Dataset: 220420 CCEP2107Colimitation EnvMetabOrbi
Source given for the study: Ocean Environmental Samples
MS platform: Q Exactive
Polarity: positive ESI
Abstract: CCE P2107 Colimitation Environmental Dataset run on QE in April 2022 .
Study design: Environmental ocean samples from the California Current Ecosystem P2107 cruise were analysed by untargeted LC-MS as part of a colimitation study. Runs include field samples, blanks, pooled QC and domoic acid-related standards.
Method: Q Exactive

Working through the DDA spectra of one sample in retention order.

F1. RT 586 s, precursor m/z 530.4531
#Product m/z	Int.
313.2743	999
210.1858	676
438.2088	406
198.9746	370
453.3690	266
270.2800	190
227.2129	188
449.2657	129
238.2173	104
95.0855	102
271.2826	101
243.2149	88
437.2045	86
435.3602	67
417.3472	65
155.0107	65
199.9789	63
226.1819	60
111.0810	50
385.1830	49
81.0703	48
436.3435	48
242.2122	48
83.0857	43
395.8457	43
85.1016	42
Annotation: No confident match or formula.

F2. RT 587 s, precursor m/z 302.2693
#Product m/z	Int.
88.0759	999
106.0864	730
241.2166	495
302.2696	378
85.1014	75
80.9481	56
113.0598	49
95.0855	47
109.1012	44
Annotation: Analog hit: Lauryl diethanolamide | CCCCCCCCCCCC(=O)N(CCO)CCO | [M+H]+ | delta +14.0157 | +CH2. 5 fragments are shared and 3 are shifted. So [M+H]+ of C17H35NO3. Reads as one more CH2 (methylated form or homolog). The formula is firmer than the structure.
Annotated peaks: 85.1014 C6H13+ | 88.0759 C4H10NO+ | 95.0855 C7H11+ | 106.0864 C4H12NO2+ (loss of C13H24O) | 109.1012 C8H13+ (loss of C9H23NO3) | 241.2166 C15H29O2+ (loss of C2H7NO) | 302.2696 C17H36NO3+ (precursor)

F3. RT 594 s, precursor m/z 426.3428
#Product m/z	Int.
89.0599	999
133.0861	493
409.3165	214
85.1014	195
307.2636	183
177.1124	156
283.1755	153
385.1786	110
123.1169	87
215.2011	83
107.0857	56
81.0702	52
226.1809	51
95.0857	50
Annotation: C21H48NO7+; most likely C21H44O7 as [M+NH4]+. No structure assigned. Estimated probability 0.97.
Ranked candidates for C21H44O7 [M+NH4]+: CCCCCCCCCOCCOCCOCCOCCOCCOCCO: 49% | none of these: 51%
Annotated peaks: 81.0702 C6H9+ | 85.1014 C6H13+ | 89.0599 C4H9O2+ | 95.0857 C7H11+ | 107.0857 C8H11+ | 123.1169 C9H15+ | 133.0861 C6H13O3+ | 177.1124 C8H17O4+ | 215.2011 C13H27O2+ | 226.1809 C13H24NO2+ | 283.1755 C12H27O7+ (loss of C9H21N) | 307.2636 C20H35O2+ (loss of CH13NO5) | 409.3165 C21H45O7+ (loss of NH3)

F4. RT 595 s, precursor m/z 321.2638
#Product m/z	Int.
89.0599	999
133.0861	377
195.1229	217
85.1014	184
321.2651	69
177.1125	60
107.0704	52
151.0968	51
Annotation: Ion formula C17H37O5+; adduct and structure open. Estimated probability 1.00.
Annotated peaks: 85.1014 C6H13+ | 107.0704 C4H11O3+ | 151.0968 C6H15O4+ (loss of C11H22O) | 195.1229 C8H19O5+ (loss of C9H18) | 321.2651 C17H37O5+ (precursor)

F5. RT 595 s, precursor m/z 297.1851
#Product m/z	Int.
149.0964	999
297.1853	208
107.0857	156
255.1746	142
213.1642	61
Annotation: Ion formula C20H25O2+; adduct and structure open. Estimated probability 1.00.
Annotated peaks: 107.0857 C8H11+ (loss of C12H14O2) | 149.0964 C10H13O+ (loss of C10H12O) | 213.1642 C16H21+ (loss of C4H4O2) | 255.1746 C18H23O+ (loss of C2H2O) | 297.1853 C20H25O2+ (precursor)

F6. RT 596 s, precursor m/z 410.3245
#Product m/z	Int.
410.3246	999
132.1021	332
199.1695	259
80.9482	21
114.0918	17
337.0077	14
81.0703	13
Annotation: C22H45NNaO4+; most likely C22H45NO4 as [M+Na]+. No structure assigned. Another ion of the same compound would help confirm this. Estimated probability 0.92.
Annotated peaks: 81.0703 C6H9+ | 114.0918 C6H12NO+ | 132.1021 C6H14NO2+ | 199.1695 C12H23O2+ | 410.3246 C22H45NNaO4+ (precursor)

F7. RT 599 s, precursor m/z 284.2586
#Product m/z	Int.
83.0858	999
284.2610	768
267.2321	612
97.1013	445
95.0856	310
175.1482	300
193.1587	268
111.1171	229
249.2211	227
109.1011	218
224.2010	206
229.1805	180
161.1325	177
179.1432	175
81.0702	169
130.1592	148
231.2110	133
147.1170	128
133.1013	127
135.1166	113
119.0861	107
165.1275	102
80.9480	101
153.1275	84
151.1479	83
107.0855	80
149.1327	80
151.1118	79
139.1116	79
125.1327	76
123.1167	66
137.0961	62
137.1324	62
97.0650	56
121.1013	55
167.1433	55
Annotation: Ion formula C17H34NO2+; adduct and structure open. Estimated probability 1.00.
Annotated peaks: 81.0702 C6H9+ | 83.0858 C6H11+ | 95.0856 C7H11+ (loss of C10H23NO2) | 97.0650 C6H9O+ (loss of C11H25NO) | 97.1013 C7H13+ (loss of C10H21NO2) | 107.0855 C8H11+ (loss of C9H23NO2) | 109.1011 C8H13+ (loss of C9H21NO2) | 111.1171 C8H15+ (loss of C9H19NO2) | 119.0861 C9H11+ (loss of C8H23NO2) | 121.1013 C9H13+ (loss of C8H21NO2) | 123.1167 C9H15+ (loss of C8H19NO2) | 125.1327 C9H17+ (loss of C8H17NO2) | 130.1592 C8H20N+ (loss of C9H14O2) | 133.1013 C10H13+ (loss of C7H21NO2) | 135.1166 C10H15+ (loss of C7H19NO2) | 137.0961 C9H13O+ (loss of C8H21NO) | 137.1324 C10H17+ (loss of C7H17NO2) | 139.1116 C9H15O+ (loss of C8H19NO) | 147.1170 C11H15+ (loss of C6H19NO2) | 149.1327 C11H17+ (loss of C6H17NO2) | 151.1118 C10H15O+ (loss of C7H19NO) | 151.1479 C11H19+ (loss of C6H15NO2) | 153.1275 C10H17O+ (loss of C7H17NO) | 167.1433 C11H19O+ (loss of C6H15NO) | 224.2010 C14H26NO+ (loss of C3H8O) | 231.2110 C17H27+ (loss of 2 H2O + NH3) | 249.2211 C17H29O+ (loss of H2O + NH3) | 267.2321 C17H31O2+ (loss of NH3) | 284.2610 C17H34NO2+ (precursor)

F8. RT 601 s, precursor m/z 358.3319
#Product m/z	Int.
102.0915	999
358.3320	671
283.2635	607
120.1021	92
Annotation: C21H44NO3+; most likely C21H43NO3 as [M+H]+. No structure assigned. Estimated probability 0.91.
Annotated peaks: 102.0915 C5H12NO+ | 120.1021 C5H14NO2+ | 283.2635 C18H35O2+ (loss of C3H9NO) | 358.3320 C21H44NO3+ (precursor)

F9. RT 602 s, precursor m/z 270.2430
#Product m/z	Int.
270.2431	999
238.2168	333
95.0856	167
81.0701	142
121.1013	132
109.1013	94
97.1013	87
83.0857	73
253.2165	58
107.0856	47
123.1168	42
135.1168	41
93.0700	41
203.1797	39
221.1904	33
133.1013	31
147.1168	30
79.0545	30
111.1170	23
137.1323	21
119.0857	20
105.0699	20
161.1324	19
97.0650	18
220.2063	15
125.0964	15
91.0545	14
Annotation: C16H32NO2+; most likely C16H31NO2 as [M+H]+. No structure assigned. Estimated probability 0.87.
Ranked candidates for C16H31NO2 [M+H]+: COC(=O)CCCCCCCC=CCCCCCN (in silico): 11% | none of these: 89%
Annotated peaks: 79.0545 C6H7+ (loss of C10H25NO2) | 81.0701 C6H9+ (loss of C10H23NO2) | 83.0857 C6H11+ (loss of C10H21NO2) | 91.0545 C7H7+ (loss of C9H25NO2) | 93.0700 C7H9+ (loss of C9H23NO2) | 95.0856 C7H11+ (loss of C9H21NO2) | 97.0650 C6H9O+ (loss of C10H23NO) | 97.1013 C7H13+ (loss of C9H19NO2) | 105.0699 C8H9+ (loss of C8H23NO2) | 107.0856 C8H11+ (loss of C8H21NO2) | 109.1013 C8H13+ (loss of C8H19NO2) | 111.1170 C8H15+ (loss of C8H17NO2) | 119.0857 C9H11+ (loss of C7H21NO2) | 121.1013 C9H13+ (loss of C7H19NO2) | 123.1168 C9H15+ (loss of C7H17NO2) | 125.0964 C8H13O+ (loss of C8H19NO) | 133.1013 C10H13+ (loss of C6H19NO2) | 135.1168 C10H15+ (loss of C6H17NO2) | 137.1323 C10H17+ (loss of C6H15NO2) | 147.1168 C11H15+ (loss of C5H17NO2) | 203.1797 C15H23+ (loss of CH9NO2) | 220.2063 C15H26N+ (loss of CH6O2) | 221.1904 C15H25O+ (loss of CH7NO) | 238.2168 C15H28NO+ (loss of CH4O) | 253.2165 C16H29O2+ (loss of NH3) | 270.2431 C16H32NO2+ (precursor)

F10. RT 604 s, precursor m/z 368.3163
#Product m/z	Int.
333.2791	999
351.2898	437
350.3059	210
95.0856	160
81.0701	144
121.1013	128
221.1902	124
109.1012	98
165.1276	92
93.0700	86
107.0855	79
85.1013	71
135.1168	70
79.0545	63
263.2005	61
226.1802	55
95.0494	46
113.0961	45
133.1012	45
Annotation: Ion formula C22H42NO3+; adduct and structure open. Estimated probability 1.00.
Annotated peaks: 79.0545 C6H7+ | 81.0701 C6H9+ | 85.1013 C6H13+ | 93.0700 C7H9+ | 95.0494 C6H7O+ | 95.0856 C7H11+ | 107.0855 C8H11+ | 109.1012 C8H13+ | 113.0961 C7H13O+ | 121.1013 C9H13+ | 133.1012 C10H13+ | 135.1168 C10H15+ | 165.1276 C11H17O+ | 221.1902 C15H25O+ (loss of C7H17NO2) | 226.1802 C13H24NO2+ (loss of C9H18O) | 333.2791 C22H37O2+ (loss of H2O + NH3) | 350.3059 C22H40NO2+ (loss of H2O) | 351.2898 C22H39O3+ (loss of NH3)

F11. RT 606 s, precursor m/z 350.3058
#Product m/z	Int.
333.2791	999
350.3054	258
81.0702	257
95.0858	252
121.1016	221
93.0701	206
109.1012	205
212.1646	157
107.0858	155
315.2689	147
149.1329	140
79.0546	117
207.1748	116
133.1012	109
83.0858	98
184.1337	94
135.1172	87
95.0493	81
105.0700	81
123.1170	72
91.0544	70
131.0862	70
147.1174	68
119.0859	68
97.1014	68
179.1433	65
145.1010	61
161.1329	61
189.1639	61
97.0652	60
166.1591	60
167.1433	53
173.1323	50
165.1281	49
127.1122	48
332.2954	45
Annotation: Ion formula C22H40NO2+; adduct and structure open. Estimated probability 1.00. May be an in-source fragment of F10.
Annotated peaks: 79.0546 C6H7+ | 81.0702 C6H9+ | 83.0858 C6H11+ | 91.0544 C7H7+ | 93.0701 C7H9+ | 95.0493 C6H7O+ | 95.0858 C7H11+ | 97.0652 C6H9O+ | 97.1014 C7H13+ | 105.0700 C8H9+ | 107.0858 C8H11+ | 109.1012 C8H13+ | 119.0859 C9H11+ | 121.1016 C9H13+ | 123.1170 C9H15+ | 127.1122 C8H15O+ | 131.0862 C10H11+ | 133.1012 C10H13+ | 135.1172 C10H15+ | 145.1010 C11H13+ | 147.1174 C11H15+ | 149.1329 C11H17+ | 161.1329 C12H17+ (loss of C10H23NO2) | 165.1281 C11H17O+ (loss of C11H23NO) | 166.1591 C11H20N+ (loss of C11H20O2) | 167.1433 C11H19O+ (loss of C11H21NO) | 173.1323 C13H17+ (loss of C9H23NO2) | 179.1433 C12H19O+ (loss of C10H21NO) | 184.1337 C10H18NO2+ (loss of C12H22) | 189.1639 C14H21+ (loss of C8H19NO2) | 207.1748 C14H23O+ (loss of C8H17NO) | 212.1646 C12H22NO2+ (loss of C10H18) | 315.2689 C22H35O+ (loss of H2O + NH3) | 332.2954 C22H38NO+ (loss of H2O) | 333.2791 C22H37O2+ (loss of NH3) | 350.3054 C22H40NO2+ (precursor)

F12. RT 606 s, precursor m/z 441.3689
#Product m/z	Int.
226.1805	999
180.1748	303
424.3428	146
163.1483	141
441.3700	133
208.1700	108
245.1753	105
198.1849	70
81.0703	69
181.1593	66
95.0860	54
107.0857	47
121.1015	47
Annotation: Best ion formula, uncertain: C25H49N2O4+. Another ion of the same compound would help confirm this. Estimated probability 0.50.
Annotated peaks: 81.0703 C6H9+ | 95.0860 C7H11+ | 107.0857 C8H11+ | 121.1015 C9H13+ | 163.1483 C12H19+ | 180.1748 C12H22N+ | 181.1593 C12H21O+ | 198.1849 C12H24NO+ | 208.1700 C13H22NO+ | 226.1805 C13H24NO2+ | 245.1753 C13H25O4+ (loss of C12H24N2) | 424.3428 C25H46NO4+ (loss of NH3) | 441.3700 C25H49N2O4+ (precursor)
